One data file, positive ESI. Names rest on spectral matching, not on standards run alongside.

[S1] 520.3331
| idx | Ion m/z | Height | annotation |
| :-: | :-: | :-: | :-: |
| 1 | 87.0442 | 102 | C4H7O2+ |
| 2 | 89.0599 | 999 | C4H9O2+ (piece *CCOCCO) |
| 3 | 131.0705 | 35 | C6H11O3+ |
| 4 | 133.0861 | 658 | C6H13O3+ (piece *CCOCCOCCO) |
| 5 | 177.1124 | 137 | C8H17O4+ (piece *CCOCCOCCOCCO) |
| 6 | 221.1386 | 26 | C10H21O5+ (piece *CCOCCOCCOCCOCCO) |
| 7 | 503.3066 | 75 | C22H47O12+ |
ID: Neutral formula C22H46O12 ([M+NH4]+); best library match undecaethylene glycol, SMILES OCCOCCOCCOCCOCCOCCOCCOCCOCCOCCOCCO. Compound class: Organic oxygen compounds / Organooxygen compounds. It comes off at 4.1 min.

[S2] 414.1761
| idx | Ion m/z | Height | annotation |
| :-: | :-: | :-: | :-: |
| 1 | 227.1073 | 205 | C15H15O2+ |
| 2 | 255.1021 | 232 | C16H15O3+ |
| 3 | 273.1125 | 336 | C16H17O4+ |
| 4 | 287.1281 | 321 | C17H19O4+ |
| 5 | 301.1076 | 361 | C17H17O5+ |
| 6 | 315.1231 | 433 | C18H19O5+ |
| 7 | 315.1596 | 208 |  |
| 8 | 319.1185 | 283 | C17H19O6+ |
| 9 | 333.1337 | 592 | C18H21O6+ |
| 10 | 343.1179 | 240 | C19H19O6+ |
| 11 | 347.1133 | 256 | C18H19O7+ |
| 12 | 351.1446 | 328 | C18H23O7+ |
| 13 | 361.1285 | 649 | C19H21O7+ |
| 14 | 361.1661 | 291 |  |
| 15 | 365.1245 | 232 | C18H21O8+ |
| 16 | 379.1392 | 999 | C19H23O8+ |
| 17 | 379.1776 | 196 |  |
| 18 | 397.1508 | 492 | C19H25O9+ |
ID: C19H28NO9+; most likely C19H24O9 as [M+NH4]+. No structure assigned. It comes off at 4.2 min.

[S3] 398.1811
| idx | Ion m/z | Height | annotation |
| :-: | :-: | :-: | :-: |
| 1 | 257.1174 | 256 | C16H17O3+ |
| 2 | 271.1331 | 249 | C17H19O3+ |
| 3 | 289.1075 | 218 | C16H17O5+ |
| 4 | 299.1280 | 392 | C18H19O4+ |
| 5 | 303.1237 | 247 | C17H19O5+ |
| 6 | 317.1023 | 298 | C17H17O6+ |
| 7 | 317.1390 | 529 | C18H21O5+ |
| 8 | 327.1231 | 246 | C19H19O5+ |
| 9 | 335.1127 | 289 | C17H19O7+ |
| 10 | 335.1502 | 300 | C18H23O6+ |
| 11 | 345.0968 | 223 |  |
| 12 | 345.1338 | 736 | C19H21O6+ |
| 13 | 363.1071 | 543 |  |
| 14 | 363.1452 | 999 | C19H23O7+ |
| 15 | 380.1292 | 255 |  |
| 16 | 381.1184 | 397 |  |
| 17 | 381.1568 | 663 |  |
| 18 | 398.1789 | 321 | C19H28NO8+ precursor |
ID: C19H28NO8+; most likely C19H24O8 as [M+NH4]+. No structure assigned. It comes off at 4.0 min.

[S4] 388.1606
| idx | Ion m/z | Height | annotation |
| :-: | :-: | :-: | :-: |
| 1 | 229.0867 | 215 | C14H13O3+ |
| 2 | 247.0967 | 343 | C14H15O4+ |
| 3 | 261.1124 | 336 | C15H17O4+ |
| 4 | 275.0918 | 369 | C15H15O5+ |
| 5 | 289.1074 | 413 | C16H17O5+ |
| 6 | 289.1435 | 240 |  |
| 7 | 293.1022 | 364 | C15H17O6+ |
| 8 | 307.1178 | 579 | C16H19O6+ |
| 9 | 317.1022 | 254 | C17H17O6+ |
| 10 | 317.1388 | 220 |  |
| 11 | 321.0972 | 319 | C16H17O7+ |
| 12 | 325.1280 | 446 | C16H21O7+ |
| 13 | 335.1127 | 669 | C17H19O7+ |
| 14 | 335.1495 | 388 |  |
| 15 | 339.1075 | 243 | C16H19O8+ |
| 16 | 353.1233 | 999 | C17H21O8+ |
| 17 | 353.1608 | 292 |  |
| 18 | 371.1315 | 357 |  |
ID: C17H26NO9+; most likely C17H22O9 as [M+NH4]+. No structure assigned. Class: Prenol lipids. It comes off at 4.0 min.

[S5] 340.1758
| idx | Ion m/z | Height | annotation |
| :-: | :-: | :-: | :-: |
| 1 | 80.0497 | 101 | C5H6N+ |
| 2 | 88.0395 | 539 | C3H6NO2+ |
| 3 | 95.0856 | 280 | C7H11+ |
| 4 | 157.1014 | 93 | C12H13+ |
| 5 | 161.0963 | 126 | C11H13O+ |
| 6 | 175.1120 | 135 | C12H15O+ |
| 7 | 191.1068 | 98 | C12H15O2+ |
| 8 | 202.1227 | 179 | C13H16NO+ |
| 9 | 203.1068 | 159 | C13H15O2+ |
| 10 | 230.1176 | 111 | C14H16NO2+ |
| 11 | 248.1284 | 153 | C14H18NO3+ |
| 12 | 262.1440 | 102 | C15H20NO3+ |
| 13 | 280.1546 | 516 | C15H22NO4+ |
| 14 | 305.1387 | 129 | C17H21O5+ |
| 15 | 308.1132 | 98 |  |
| 16 | 322.1655 | 114 | C17H24NO5+ |
| 17 | 323.1507 | 122 |  |
| 18 | 340.1763 | 999 | C17H26NO6+ precursor |
ID: Composition C17H26NO6+; not identified further. Class: Carboxylic acids and derivatives. It comes off at 4.4 min.

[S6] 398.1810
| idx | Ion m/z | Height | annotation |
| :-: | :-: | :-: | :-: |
| 1 | 229.1225 | 185 | C15H17O2+ |
| 2 | 257.1174 | 259 | C16H17O3+ |
| 3 | 271.1331 | 230 | C17H19O3+ |
| 4 | 285.1122 | 225 | C17H17O4+ |
| 5 | 289.1438 | 187 | C17H21O4+ |
| 6 | 299.1281 | 306 | C18H19O4+ |
| 7 | 303.1232 | 218 | C17H19O5+ |
| 8 | 317.1388 | 459 | C18H21O5+ |
| 9 | 327.1228 | 182 | C19H19O5+ |
| 10 | 335.1127 | 174 | C17H19O7+ |
| 11 | 335.1494 | 309 | C18H23O6+ |
| 12 | 345.1337 | 563 | C19H21O6+ |
| 13 | 345.1705 | 188 |  |
| 14 | 363.1063 | 240 |  |
| 15 | 363.1444 | 999 | C19H23O7+ |
| 16 | 381.1169 | 195 |  |
| 17 | 381.1555 | 660 | C19H25O8+ |
| 18 | 398.1828 | 211 | C19H28NO8+ precursor |
ID: C19H28NO8+; most likely C19H24O8 as [M+NH4]+. No structure assigned. It comes off at 4.5 min.

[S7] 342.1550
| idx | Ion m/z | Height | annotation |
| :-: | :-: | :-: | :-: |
| 1 | 84.0809 | 200 |  |
| 2 | 99.0442 | 311 | C5H7O2+ |
| 3 | 158.0726 | 232 | C11H10O+• |
| 4 | 159.0807 | 305 | C11H11O+ |
| 5 | 201.0911 | 200 | C13H13O2+ |
| 6 | 203.1069 | 238 | C13H15O2+ |
| 7 | 233.1170 | 270 | C14H17O3+ |
| 8 | 243.1017 | 235 | C15H15O3+ |
| 9 | 247.0957 | 215 |  |
| 10 | 261.1123 | 464 | C15H17O4+ |
| 11 | 279.1237 | 426 | C15H19O5+ |
| 12 | 282.1444 | 370 |  |
| 13 | 289.1074 | 414 | C16H17O5+ |
| 14 | 289.1433 | 215 |  |
| 15 | 307.1185 | 999 | C16H19O6+ |
| 16 | 307.1545 | 208 |  |
| 17 | 324.1525 | 455 |  |
| 18 | 325.1279 | 893 | C16H21O7+ |
ID: Composition C16H24NO7+; not identified further. It comes off at 4.0 min.

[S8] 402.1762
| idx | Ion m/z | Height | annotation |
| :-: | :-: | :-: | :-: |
| 1 | 215.1070 | 247 | C14H15O2+ |
| 2 | 243.1021 | 350 | C15H15O3+ |
| 3 | 247.0967 | 266 |  |
| 4 | 261.1123 | 368 | C15H17O4+ |
| 5 | 275.1279 | 287 | C16H19O4+ |
| 6 | 289.1072 | 438 | C16H17O5+ |
| 7 | 303.1229 | 410 | C17H19O5+ |
| 8 | 307.1180 | 460 | C16H19O6+ |
| 9 | 317.1022 | 244 | C17H17O6+ |
| 10 | 321.1334 | 603 | C17H21O6+ |
| 11 | 331.1174 | 285 | C18H19O6+ |
| 12 | 335.1126 | 392 | C17H19O7+ |
| 13 | 339.1444 | 385 | C17H23O7+ |
| 14 | 349.1282 | 766 | C18H21O7+ |
| 15 | 349.1657 | 235 |  |
| 16 | 353.1234 | 308 | C17H21O8+ |
| 17 | 367.1390 | 999 | C18H23O8+ |
| 18 | 385.1496 | 344 | C18H25O9+ |
ID: C18H28NO9+; most likely C18H24O9 as [M+NH4]+. No structure assigned. It comes off at 4.5 min.

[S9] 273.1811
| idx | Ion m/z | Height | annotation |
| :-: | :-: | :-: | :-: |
| 1 | 79.0544 | 21 |  |
| 2 | 96.0808 | 554 | C6H10N+ |
| 3 | 97.0648 | 31 |  |
| 4 | 100.0757 | 110 | C5H10NO+ |
| 5 | 111.0441 | 93 | C6H7O2+ |
| 6 | 114.0914 | 999 | C6H12NO+ |
| 7 | 128.0706 | 180 | C6H10NO2+ |
| 8 | 129.0910 | 441 | C7H13O2+ |
| 9 | 146.1176 | 138 | C7H16NO2+ |
| 10 | 178.1227 | 163 | C11H16NO+ |
| 11 | 180.1383 | 86 | C11H18NO+ |
| 12 | 198.0760 | 28 |  |
| 13 | 206.1176 | 578 | C12H16NO2+ |
| 14 | 224.1282 | 840 | C12H18NO3+ |
| 15 | 228.1595 | 379 | C12H22NO3+ |
| 16 | 242.1387 | 21 |  |
| 17 | 256.1544 | 876 | C13H22NO4+ |
| 18 | 273.1812 | 182 | C13H25N2O4+ precursor |
ID: C13H25N2O4+; most likely C13H24N2O4 as [M+H]+. No structure assigned. Class: Fatty Acyls. It comes off at 4.1 min.
Ranked candidates for C13H24N2O4 [M+H]+: COC(=O)CCCCCNC(=O)CCCCC(N)=O (in silico) (19%) | other (81%)

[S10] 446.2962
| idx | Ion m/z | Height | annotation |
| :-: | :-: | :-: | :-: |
| 1 | 89.0598 | 841 | C4H9O2+ |
| 2 | 103.0755 | 999 | C5H11O2+ |
| 3 | 133.0860 | 597 | C6H13O3+ |
| 4 | 147.1017 | 385 | C7H15O3+ |
| 5 | 177.1124 | 130 | C8H17O4+ |
| 6 | 333.0967 | 114 |  |
| 7 | 347.1124 | 98 |  |
| 8 | 347.1497 | 108 |  |
| 9 | 351.1074 | 116 |  |
| 10 | 365.1229 | 139 |  |
| 11 | 375.1451 | 92 |  |
| 12 | 379.1020 | 102 |  |
| 13 | 383.1314 | 102 |  |
| 14 | 393.1164 | 116 |  |
| 15 | 393.1550 | 155 |  |
| 16 | 411.1279 | 153 |  |
| 17 | 411.1677 | 109 |  |
| 18 | 429.2682 | 146 |  |
ID: C19H44NO10+; most likely C19H40O10 as [M+NH4]+. No structure assigned. Class: Organooxygen compounds. It comes off at 4.3 min.
Ranked candidates for C19H40O10 [M+NH4]+: nonaethylene glycol monomethyl ether, COCCOCCOCCOCCOCCOCCOCCOCCOCCO (25%) | other (75%)

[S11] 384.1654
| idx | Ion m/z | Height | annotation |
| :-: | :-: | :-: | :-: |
| 1 | 215.1071 | 209 | C14H15O2+ |
| 2 | 229.1224 | 214 | C15H17O2+ |
| 3 | 243.1022 | 223 | C15H15O3+ |
| 4 | 257.1173 | 265 | C16H17O3+ |
| 5 | 271.0968 | 217 | C16H15O4+ |
| 6 | 275.1283 | 226 | C16H19O4+ |
| 7 | 285.1123 | 273 | C17H17O4+ |
| 8 | 285.1486 | 222 |  |
| 9 | 289.1075 | 261 | C16H17O5+ |
| 10 | 303.1230 | 529 | C17H19O5+ |
| 11 | 303.1595 | 271 |  |
| 12 | 321.1338 | 483 | C17H21O6+ |
| 13 | 331.1176 | 472 | C18H19O6+ |
| 14 | 331.1548 | 399 |  |
| 15 | 349.1286 | 999 | C18H21O7+ |
| 16 | 349.1656 | 466 |  |
| 17 | 367.1397 | 785 | C18H23O8+ |
| 18 | 384.1662 | 210 | C18H26NO8+ precursor |
ID: Composition C18H26NO8+; not identified further. It comes off at 4.5 min.

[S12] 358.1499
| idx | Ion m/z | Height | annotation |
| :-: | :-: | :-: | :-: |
| 1 | 217.0867 | 308 | C13H13O3+ |
| 2 | 231.1021 | 350 | C14H15O3+ |
| 3 | 245.0810 | 271 | C14H13O4+ |
| 4 | 245.1175 | 263 | C15H17O3+ |
| 5 | 249.1125 | 305 | C14H17O4+ |
| 6 | 259.0969 | 267 | C15H15O4+ |
| 7 | 259.1330 | 258 |  |
| 8 | 263.0918 | 376 | C14H15O5+ |
| 9 | 263.1280 | 352 | C15H19O4+ |
| 10 | 277.1073 | 589 | C15H17O5+ |
| 11 | 277.1434 | 394 |  |
| 12 | 295.1180 | 570 | C15H19O6+ |
| 13 | 305.1021 | 458 | C16H17O6+ |
| 14 | 305.1386 | 517 |  |
| 15 | 323.1125 | 999 | C16H19O7+ |
| 16 | 323.1494 | 667 |  |
| 17 | 341.1232 | 651 | C16H21O8+ |
| 18 | 341.1599 | 276 |  |
ID: C16H24NO8+; most likely C16H20O8 as [M+NH4]+. No structure assigned. It comes off at 4.4 min.

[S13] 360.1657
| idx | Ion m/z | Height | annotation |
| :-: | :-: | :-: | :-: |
| 1 | 201.0911 | 230 | C13H13O2+ |
| 2 | 205.0862 | 251 |  |
| 3 | 219.1019 | 403 | C13H15O3+ |
| 4 | 233.1177 | 295 | C14H17O3+ |
| 5 | 247.0968 | 404 | C14H15O4+ |
| 6 | 261.1129 | 398 | C15H17O4+ |
| 7 | 265.1079 | 420 | C14H17O5+ |
| 8 | 275.0921 | 228 | C15H15O5+ |
| 9 | 279.1236 | 645 | C15H19O5+ |
| 10 | 289.1077 | 227 | C16H17O5+ |
| 11 | 293.1029 | 338 | C15H17O6+ |
| 12 | 297.1342 | 390 | C15H21O6+ |
| 13 | 307.1187 | 690 | C16H19O6+ |
| 14 | 307.1544 | 239 |  |
| 15 | 311.1137 | 255 | C15H19O7+ |
| 16 | 325.0923 | 228 |  |
| 17 | 325.1293 | 999 | C16H21O7+ |
| 18 | 343.1397 | 381 | C16H23O8+ |
ID: C16H26NO8+; most likely C16H22O8 as [M+NH4]+. No structure assigned. It comes off at 4.2 min.

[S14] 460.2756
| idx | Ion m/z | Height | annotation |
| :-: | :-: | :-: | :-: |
| 1 | 87.0442 | 57 | C4H7O2+ |
| 2 | 89.0599 | 486 | C4H9O2+ |
| 3 | 117.0547 | 999 | C5H9O3+ |
| 4 | 133.0860 | 337 | C6H13O3+ |
| 5 | 161.0812 | 106 | C7H13O4+ |
| 6 | 177.1124 | 72 | C8H17O4+ |
| 7 | 301.1073 | 27 |  |
| 8 | 319.1185 | 27 |  |
| 9 | 347.1129 | 40 |  |
| 10 | 361.1282 | 32 |  |
| 11 | 365.1236 | 30 |  |
| 12 | 379.1389 | 45 |  |
| 13 | 389.1647 | 26 |  |
| 14 | 393.1154 | 31 |  |
| 15 | 397.1504 | 29 |  |
| 16 | 407.1283 | 50 |  |
| 17 | 425.1411 | 53 |  |
| 18 | 443.2495 | 37 |  |
ID: C19H42NO11+; most likely C19H38O11 as [M+NH4]+. No structure assigned. Class: Carboxylic acids and derivatives. It comes off at 4.5 min.
Ranked candidates for C19H38O11 [M+NH4]+: COC(=O)COCCOCCOCCOCCOCCOCCOCCOCCO (23%) | O=C(O)CCOCCOCCOCCOCCOCCOCCOCCOCCO (7%) | other (70%)

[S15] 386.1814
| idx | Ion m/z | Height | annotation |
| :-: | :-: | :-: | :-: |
| 1 | 87.0443 | 688 | C4H7O2+ |
| 2 | 231.1023 | 236 |  |
| 3 | 245.1174 | 296 | C15H17O3+ |
| 4 | 259.0970 | 243 | C15H15O4+ |
| 5 | 273.1124 | 314 | C16H17O4+ |
| 6 | 287.1280 | 432 | C17H19O4+ |
| 7 | 291.1230 | 300 | C16H19O5+ |
| 8 | 305.1024 | 326 | C16H17O6+ |
| 9 | 305.1386 | 540 | C17H21O5+ |
| 10 | 315.1230 | 250 | C18H19O5+ |
| 11 | 323.1128 | 341 | C16H19O7+ |
| 12 | 323.1495 | 283 | C17H23O6+ |
| 13 | 333.0964 | 254 |  |
| 14 | 333.1335 | 708 | C18H21O6+ |
| 15 | 351.1070 | 509 |  |
| 16 | 351.1444 | 999 | C18H23O7+ |
| 17 | 369.1177 | 303 |  |
| 18 | 369.1560 | 443 | C18H25O8+ |
ID: C18H28NO8+; most likely C18H24O8 as [M+NH4]+. No structure assigned. It comes off at 4.2 min.

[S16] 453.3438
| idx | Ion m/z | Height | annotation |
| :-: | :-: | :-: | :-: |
| 1 | 83.0857 | 27 | C6H11+ |
| 2 | 100.1121 | 325 | C6H14N+ |
| 3 | 111.0441 | 24 | C6H7O2+ |
| 4 | 127.0866 | 21 | C6H11N2O+ |
| 5 | 128.0706 | 33 | C6H10NO2+ |
| 6 | 139.0866 | 39 | C7H11N2O+ |
| 7 | 140.0707 | 17 | C7H10NO2+ |
| 8 | 182.1541 | 102 | C11H20NO+ |
| 9 | 209.1650 | 329 | C12H21N2O+ |
| 10 | 210.1490 | 276 | C12H20NO2+ |
| 11 | 226.1915 | 130 | C12H24N3O+ |
| 12 | 227.1754 | 19 | C12H23N2O2+ |
| 13 | 228.1595 | 26 | C12H22NO3+ |
| 14 | 326.2804 | 49 | C18H36N3O2+ |
| 15 | 336.2284 | 100 | C18H30N3O3+ |
| 16 | 417.3232 | 18 | C24H41N4O2+ |
| 17 | 435.3334 | 353 | C24H43N4O3+ |
| 18 | 453.3439 | 999 | C24H45N4O4+ precursor |
ID: Composition C24H45N4O4+; not identified further. Class: Lactams. It comes off at 4.5 min.

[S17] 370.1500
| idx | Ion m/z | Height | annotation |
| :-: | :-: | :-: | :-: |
| 1 | 89.0598 | 999 | C4H9O2+ |
| 2 | 133.0860 | 515 | C6H13O3+ |
| 3 | 229.1225 | 225 | C15H17O2+ |
| 4 | 243.1020 | 235 | C15H15O3+ |
| 5 | 243.1383 | 229 | C16H19O2+ |
| 6 | 261.1125 | 248 | C15H17O4+ |
| 7 | 271.1330 | 309 |  |
| 8 | 289.1074 | 427 | C16H17O5+ |
| 9 | 289.1436 | 445 |  |
| 10 | 307.1180 | 446 | C16H19O6+ |
| 11 | 307.1543 | 214 |  |
| 12 | 317.1022 | 363 | C17H17O6+ |
| 13 | 317.1388 | 641 |  |
| 14 | 335.1124 | 843 | C17H19O7+ |
| 15 | 335.1496 | 835 |  |
| 16 | 352.1403 | 264 | C17H22NO7+ |
| 17 | 353.1239 | 680 | C17H21O8+ |
| 18 | 353.1607 | 546 |  |
ID: Composition C17H24NO8+; not identified further. It comes off at 4.2 min.

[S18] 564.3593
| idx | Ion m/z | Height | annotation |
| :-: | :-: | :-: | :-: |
| 1 | 87.0443 | 99 | C4H7O2+ |
| 2 | 89.0599 | 999 | C4H9O2+ |
| 3 | 95.0491 | 38 |  |
| 4 | 99.0439 | 28 |  |
| 5 | 109.0648 | 41 |  |
| 6 | 111.0440 | 31 |  |
| 7 | 121.0646 | 33 |  |
| 8 | 131.0705 | 37 | C6H11O3+ |
| 9 | 133.0860 | 613 | C6H13O3+ |
| 10 | 141.0548 | 31 |  |
| 11 | 151.0757 | 31 |  |
| 12 | 153.0548 | 31 |  |
| 13 | 177.1125 | 144 | C8H17O4+ |
| 14 | 179.0703 | 29 |  |
| 15 | 221.1388 | 31 | C10H21O5+ |
| 16 | 256.1913 | 34 |  |
| 17 | 529.1770 | 38 |  |
| 18 | 547.3331 | 41 | C24H51O13+ |
ID: [M+NH4]+ of C24H50O13. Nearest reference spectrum dodecaethylene glycol, OCCOCCOCCOCCOCCOCCOCCOCCOCCOCCOCCOCCO; the fit is partial, so an isomer is as likely. (Organic oxygen compounds > Organooxygen compounds). It comes off at 4.3 min.

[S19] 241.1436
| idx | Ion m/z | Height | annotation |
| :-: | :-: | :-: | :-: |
| 1 | 85.0286 | 163 | C4H5O2+ |
| 2 | 101.0235 | 784 | C4H5O3+ |
| 3 | 107.0857 | 169 | C8H11+ |
| 4 | 109.0650 | 132 | C7H9O+ |
| 5 | 121.0650 | 228 | C8H9O+ |
| 6 | 121.1013 | 153 | C9H13+ |
| 7 | 123.1169 | 355 | C9H15+ |
| 8 | 125.0963 | 100 | C8H13O+ |
| 9 | 135.0805 | 137 | C9H11O+ |
| 10 | 149.0599 | 112 |  |
| 11 | 163.0755 | 142 | C10H11O2+ |
| 12 | 165.0912 | 234 | C10H13O2+ |
| 13 | 167.0704 | 124 | C9H11O3+ |
| 14 | 181.0859 | 164 | C10H13O3+ |
| 15 | 195.1017 | 101 | C11H15O3+ |
| 16 | 223.1005 | 108 |  |
| 17 | 223.1331 | 999 | C13H19O3+ |
| 18 | 241.1441 | 436 | C13H21O4+ precursor |
ID: C13H21O4+; most likely C13H20O4 as [M+H]+. No structure assigned. It comes off at 4.3 min.

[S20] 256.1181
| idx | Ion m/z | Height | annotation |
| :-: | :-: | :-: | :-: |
| 1 | 108.0445 | 39 |  |
| 2 | 122.0601 | 51 | C7H8NO+ |
| 3 | 136.0758 | 63 | C8H10NO+ |
| 4 | 150.0551 | 71 | C8H8NO2+ |
| 5 | 164.0706 | 111 | C9H10NO2+ |
| 6 | 168.1019 | 31 |  |
| 7 | 182.0813 | 247 | C9H12NO3+ |
| 8 | 192.0656 | 372 | C10H10NO3+ |
| 9 | 196.0968 | 244 | C10H14NO3+ |
| 10 | 224.0920 | 999 | C11H14NO4+ |
| 11 | 256.1173 | 138 | C12H18NO5+ precursor |
ID: C12H18NO5+; most likely C12H17NO5 as [M+H]+. No structure assigned. It comes off at 4.5 min.
Ranked candidates for C12H17NO5 [M+H]+: COC(=O)CCC1(C)C=C(CC(=O)OC)NC1=O (8%) | COC(=O)C=C1CNC(=O)C1(C)CCC(=O)OC (6%) | COC(=O)CCC1C(=O)NC2(C)OC(=O)CC12C (4%) | other (82%)

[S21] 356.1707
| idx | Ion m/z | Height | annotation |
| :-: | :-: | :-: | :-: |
| 1 | 208.1191 | 197 | C8H18NO5+ |
| 2 | 215.1070 | 251 | C14H15O2+ |
| 3 | 229.1227 | 262 | C15H17O2+ |
| 4 | 233.1178 | 183 | C14H17O3+ |
| 5 | 243.1021 | 191 | C15H15O3+ |
| 6 | 247.1333 | 179 | C15H19O3+ |
| 7 | 257.1175 | 250 | C16H17O3+ |
| 8 | 261.1125 | 253 | C15H17O4+ |
| 9 | 275.1281 | 538 | C16H19O4+ |
| 10 | 293.1025 | 176 | C15H17O6+ |
| 11 | 293.1387 | 366 | C16H21O5+ |
| 12 | 303.1229 | 542 | C17H19O5+ |
| 13 | 303.1593 | 351 |  |
| 14 | 321.0970 | 330 |  |
| 15 | 321.1338 | 999 | C17H21O6+ |
| 16 | 321.1704 | 213 |  |
| 17 | 339.1074 | 253 |  |
| 18 | 339.1454 | 781 | C17H23O7+ |
ID: C17H26NO7+; most likely C17H22O7 as [M+NH4]+. No structure assigned. It comes off at 4.4 min.

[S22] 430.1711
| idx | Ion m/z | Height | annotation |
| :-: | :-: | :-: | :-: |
| 1 | 271.0968 | 298 | C16H15O4+ |
| 2 | 285.1125 | 289 | C17H17O4+ |
| 3 | 289.1074 | 372 | C16H17O5+ |
| 4 | 303.1231 | 411 | C17H19O5+ |
| 5 | 317.1022 | 420 | C17H17O6+ |
| 6 | 331.1176 | 447 | C18H19O6+ |
| 7 | 331.1546 | 278 |  |
| 8 | 335.1129 | 444 | C17H19O7+ |
| 9 | 349.1285 | 684 | C18H21O7+ |
| 10 | 359.1121 | 280 | C19H19O7+ |
| 11 | 359.1497 | 312 |  |
| 12 | 363.1077 | 322 | C18H19O8+ |
| 13 | 367.1394 | 411 | C18H23O8+ |
| 14 | 377.1228 | 744 | C19H21O8+ |
| 15 | 377.1613 | 415 |  |
| 16 | 395.1339 | 999 | C19H23O9+ |
| 17 | 395.1723 | 274 |  |
| 18 | 413.1418 | 377 |  |
ID: C19H28NO10+; most likely C19H24O10 as [M+NH4]+. No structure assigned. It comes off at 4.1 min.

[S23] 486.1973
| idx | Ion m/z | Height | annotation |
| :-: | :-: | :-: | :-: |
| 1 | 299.1281 | 355 |  |
| 2 | 313.1073 | 332 |  |
| 3 | 327.1230 | 429 | C19H19O5+ |
| 4 | 341.1389 | 350 | C20H21O5+ |
| 5 | 345.1342 | 349 | C19H21O6+ |
| 6 | 355.1180 | 382 | C20H19O6+ |
| 7 | 369.1330 | 335 | C21H21O6+ |
| 8 | 373.1289 | 594 | C20H21O7+ |
| 9 | 387.1441 | 638 | C21H23O7+ |
| 10 | 391.1409 | 490 |  |
| 11 | 401.1228 | 333 | C21H21O8+ |
| 12 | 405.1587 | 646 |  |
| 13 | 415.1342 | 445 |  |
| 14 | 419.1374 | 397 |  |
| 15 | 433.1495 | 999 | C22H25O9+ |
| 16 | 437.1481 | 354 |  |
| 17 | 451.1656 | 989 |  |
| 18 | 469.1765 | 476 |  |
ID: Composition C22H32NO11+; not identified further. It comes off at 4.4 min.

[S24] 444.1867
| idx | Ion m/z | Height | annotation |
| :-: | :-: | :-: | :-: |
| 1 | 97.0285 | 571 | C5H5O2+ |
| 2 | 155.0704 | 305 | C8H11O3+ |
| 3 | 285.1123 | 421 | C17H17O4+ |
| 4 | 299.1281 | 303 | C18H19O4+ |
| 5 | 303.1229 | 337 | C17H19O5+ |
| 6 | 313.1072 | 297 | C18H17O5+ |
| 7 | 317.1386 | 332 | C18H21O5+ |
| 8 | 331.1178 | 491 | C18H19O6+ |
| 9 | 345.1337 | 540 | C19H21O6+ |
| 10 | 349.1287 | 446 | C18H21O7+ |
| 11 | 359.1129 | 292 | C19H19O7+ |
| 12 | 363.1446 | 679 | C19H23O7+ |
| 13 | 373.1281 | 408 | C20H21O7+ |
| 14 | 377.1239 | 370 | C19H21O8+ |
| 15 | 381.1550 | 358 | C19H25O8+ |
| 16 | 391.1385 | 916 | C20H23O8+ |
| 17 | 409.1498 | 999 | C20H25O9+ |
| 18 | 427.1634 | 346 |  |
ID: C20H30NO10+; most likely C20H26O10 as [M+NH4]+. No structure assigned. It comes off at 4.3 min.

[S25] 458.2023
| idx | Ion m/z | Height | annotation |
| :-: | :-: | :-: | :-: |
| 1 | 299.1281 | 499 | C18H19O4+ |
| 2 | 317.1388 | 422 | C18H21O5+ |
| 3 | 327.1231 | 535 | C19H19O5+ |
| 4 | 331.1183 | 431 | C18H19O6+ |
| 5 | 345.1338 | 610 | C19H21O6+ |
| 6 | 359.1493 | 663 | C20H23O6+ |
| 7 | 363.1071 | 507 | C18H19O8+ |
| 8 | 363.1449 | 448 | C19H23O7+ |
| 9 | 373.1295 | 424 | C20H21O7+ |
| 10 | 377.1227 | 671 | C19H21O8+ |
| 11 | 377.1609 | 522 | C20H25O7+ |
| 12 | 387.1440 | 509 | C21H23O7+ |
| 13 | 391.1401 | 440 | C20H23O8+ |
| 14 | 395.1290 | 548 |  |
| 15 | 405.1161 | 471 |  |
| 16 | 405.1548 | 999 | C21H25O8+ |
| 17 | 423.1264 | 752 |  |
| 18 | 423.1673 | 867 |  |
ID: C21H32NO10+; most likely C21H28O10 as [M+NH4]+. No structure assigned. It comes off at 4.5 min.

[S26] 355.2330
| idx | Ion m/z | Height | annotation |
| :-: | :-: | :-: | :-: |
| 1 | 81.0701 | 286 | C6H9+ |
| 2 | 87.0442 | 226 | C4H7O2+ |
| 3 | 89.0598 | 999 | C4H9O2+ |
| 4 | 99.0806 | 593 | C6H11O+ |
| 5 | 133.0861 | 711 | C6H13O3+ |
| 6 | 143.1068 | 161 | C8H15O2+ |
| 7 | 189.0911 | 165 | C12H13O2+ |
| 8 | 231.1013 | 175 |  |
| 9 | 273.1126 | 138 |  |
| 10 | 291.1243 | 157 |  |
| 11 | 319.1185 | 150 |  |
| 12 | 320.1159 | 225 |  |
| 13 | 320.1545 | 143 |  |
| 14 | 323.1234 | 160 |  |
| 15 | 337.1300 | 210 |  |
| 16 | 338.1260 | 242 |  |
| 17 | 338.1631 | 159 |  |
| 18 | 355.2313 | 295 | C16H35O8+ precursor |
ID: C16H35O8+; most likely C16H34O8 as [M+H]+. No structure assigned. It comes off at 4.3 min.

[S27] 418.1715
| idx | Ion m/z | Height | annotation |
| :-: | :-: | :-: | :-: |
| 1 | 147.0473 | 346 |  |
| 2 | 189.0920 | 307 | C12H13O2+ |
| 3 | 217.0864 | 294 | C13H13O3+ |
| 4 | 259.0967 | 382 | C15H15O4+ |
| 5 | 273.1123 | 282 | C16H17O4+ |
| 6 | 277.1072 | 382 | C15H17O5+ |
| 7 | 287.0918 | 309 | C16H15O5+ |
| 8 | 291.1226 | 342 | C16H19O5+ |
| 9 | 305.1023 | 493 | C16H17O6+ |
| 10 | 319.1178 | 507 | C17H19O6+ |
| 11 | 323.1127 | 435 | C16H19O7+ |
| 12 | 337.1285 | 700 | C17H21O7+ |
| 13 | 347.1121 | 372 | C18H19O7+ |
| 14 | 347.1498 | 286 |  |
| 15 | 351.1073 | 444 | C17H19O8+ |
| 16 | 355.1388 | 374 | C17H23O8+ |
| 17 | 365.1229 | 821 | C18H21O8+ |
| 18 | 383.1331 | 999 | C18H23O9+ |
ID: C18H28NO10+; most likely C18H24O10 as [M+NH4]+. No structure assigned. It comes off at 4.0 min.

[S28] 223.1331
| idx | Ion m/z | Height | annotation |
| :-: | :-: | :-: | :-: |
| 1 | 81.0701 | 105 | C6H9+ |
| 2 | 95.0493 | 103 | C6H7O+ |
| 3 | 97.0649 | 244 | C6H9O+ |
| 4 | 101.0235 | 60 | C4H5O3+ |
| 5 | 109.0650 | 638 | C7H9O+ |
| 6 | 119.0857 | 67 | C9H11+ |
| 7 | 121.1013 | 114 | C9H13+ |
| 8 | 133.1013 | 65 | C10H13+ |
| 9 | 135.0806 | 57 | C9H11O+ |
| 10 | 135.1170 | 307 | C10H15+ |
| 11 | 145.1013 | 155 | C11H13+ |
| 12 | 148.0395 | 65 |  |
| 13 | 159.1171 | 210 | C12H15+ |
| 14 | 163.1119 | 342 | C11H15O+ |
| 15 | 177.1275 | 245 | C12H17O+ |
| 16 | 187.1120 | 148 | C13H15O+ |
| 17 | 205.1223 | 403 | C13H17O2+ |
| 18 | 223.1326 | 999 | C13H19O3+ precursor |
ID: Composition C13H19O3+; not identified further. It comes off at 4.3 min.

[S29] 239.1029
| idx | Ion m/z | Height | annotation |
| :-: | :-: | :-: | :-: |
| 1 | 119.0857 | 19 |  |
| 2 | 133.0761 | 55 | C8H9N2+ |
| 3 | 133.1014 | 21 |  |
| 4 | 145.0761 | 22 |  |
| 5 | 147.0553 | 26 |  |
| 6 | 161.0712 | 682 | C9H9N2O+ |
| 7 | 161.0959 | 24 |  |
| 8 | 162.0550 | 26 |  |
| 9 | 179.0819 | 87 | C9H11N2O2+ |
| 10 | 179.1053 | 31 |  |
| 11 | 180.0895 | 29 |  |
| 12 | 189.0662 | 108 | C10H9N2O2+ |
| 13 | 193.0987 | 63 |  |
| 14 | 207.0769 | 639 | C10H11N2O3+ |
| 15 | 207.1130 | 23 |  |
| 16 | 208.0607 | 118 | C10H10NO4+ |
| 17 | 221.0927 | 633 | C11H13N2O3+ |
| 18 | 239.1031 | 999 | C11H15N2O4+ precursor |
ID: C11H15N2O4+; most likely C11H14N2O4 as [M+H]+. No structure assigned. It comes off at 4.1 min.
Ranked candidates for C11H14N2O4 [M+H]+: 3-[5-(3-methoxy-3-oxopropyl)pyrazin-2-yl]propanoic acid, COC(=O)CCc1cnc(CCC(=O)O)cn1 (18%) | other (82%)

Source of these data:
Source given for the study: Ocean Environmental Samples
Acquired on: Q Exactive
Study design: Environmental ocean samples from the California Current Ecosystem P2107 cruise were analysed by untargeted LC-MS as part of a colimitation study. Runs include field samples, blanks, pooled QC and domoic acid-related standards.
Method: Q Exactive
Dataset: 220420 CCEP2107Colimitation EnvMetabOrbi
